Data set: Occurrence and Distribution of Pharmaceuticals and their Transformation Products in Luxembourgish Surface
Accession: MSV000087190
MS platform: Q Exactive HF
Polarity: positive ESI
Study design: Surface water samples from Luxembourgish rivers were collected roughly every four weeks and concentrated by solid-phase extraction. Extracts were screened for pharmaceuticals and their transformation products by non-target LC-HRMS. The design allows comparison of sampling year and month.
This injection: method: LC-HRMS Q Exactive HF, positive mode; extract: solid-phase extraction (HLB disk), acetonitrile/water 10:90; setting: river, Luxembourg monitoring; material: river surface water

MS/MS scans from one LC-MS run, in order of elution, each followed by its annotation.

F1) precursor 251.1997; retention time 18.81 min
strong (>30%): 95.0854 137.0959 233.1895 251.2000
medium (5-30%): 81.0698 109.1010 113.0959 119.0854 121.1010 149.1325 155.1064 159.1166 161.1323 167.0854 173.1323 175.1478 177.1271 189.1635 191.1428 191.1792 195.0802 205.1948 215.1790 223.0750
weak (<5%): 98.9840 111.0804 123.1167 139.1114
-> Composition C16H27O2+; not identified further.
Annotated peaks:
m/z 251.2000 C16H27O2+ (precursor)
m/z 233.1895 C16H25O+ loss of H2O
m/z 215.1790 C16H23+ loss of 2 H2O
m/z 205.1948 C15H25+ loss of CH2O2
m/z 191.1792 C14H23+ loss of C2H4O2
m/z 191.1428 C13H19O+ loss of C3H8O
m/z 189.1635 C14H21+ loss of C2H6O2
m/z 177.1271 C12H17O+ loss of C4H10O
m/z 175.1478 C13H19+ loss of C3H8O2
m/z 173.1323 C13H17+ loss of C3H10O2
m/z 161.1323 C12H17+ loss of C4H10O2
m/z 155.1064 C9H15O2+ loss of C7H12
m/z 149.1325 C11H17+
m/z 139.1114 C9H15O+
m/z 137.0959 C9H13O+
m/z 123.1167 C9H15+
m/z 121.1010 C9H13+
m/z 119.0854 C9H11+
m/z 113.0959 C7H13O+
m/z 111.0804 C7H11O+
m/z 109.1010 C8H13+
m/z 95.0854 C7H11+
m/z 81.0698 C6H9+

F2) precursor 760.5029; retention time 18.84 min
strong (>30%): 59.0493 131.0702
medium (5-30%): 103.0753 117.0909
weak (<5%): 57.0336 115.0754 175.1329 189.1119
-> Not annotated.

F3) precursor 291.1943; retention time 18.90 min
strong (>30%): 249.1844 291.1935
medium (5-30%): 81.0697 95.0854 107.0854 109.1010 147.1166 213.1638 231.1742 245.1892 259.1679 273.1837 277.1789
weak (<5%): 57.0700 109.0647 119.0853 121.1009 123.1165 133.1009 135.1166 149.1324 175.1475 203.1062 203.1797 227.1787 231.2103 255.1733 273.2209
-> Composition C18H27O3+; not identified further.
Annotated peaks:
m/z 291.1935 C18H27O3+ (precursor)
m/z 277.1789 C17H25O3+ loss of CH2
m/z 273.1837 C18H25O2+ loss of H2O
m/z 259.1679 C17H23O2+ loss of CH4O
m/z 249.1844 C16H25O2+ loss of C2H2O
m/z 245.1892 C17H25O+ loss of CH2O2
m/z 231.1742 C16H23O+ loss of C2H4O2
m/z 213.1638 C16H21+ loss of C2H6O3
m/z 147.1166 C11H15+
m/z 123.1165 C9H15+
m/z 121.1009 C9H13+
m/z 119.0853 C9H11+
m/z 109.1010 C8H13+
m/z 107.0854 C8H11+
m/z 95.0854 C7H11+
m/z 81.0697 C6H9+
m/z 57.0700 C4H9+
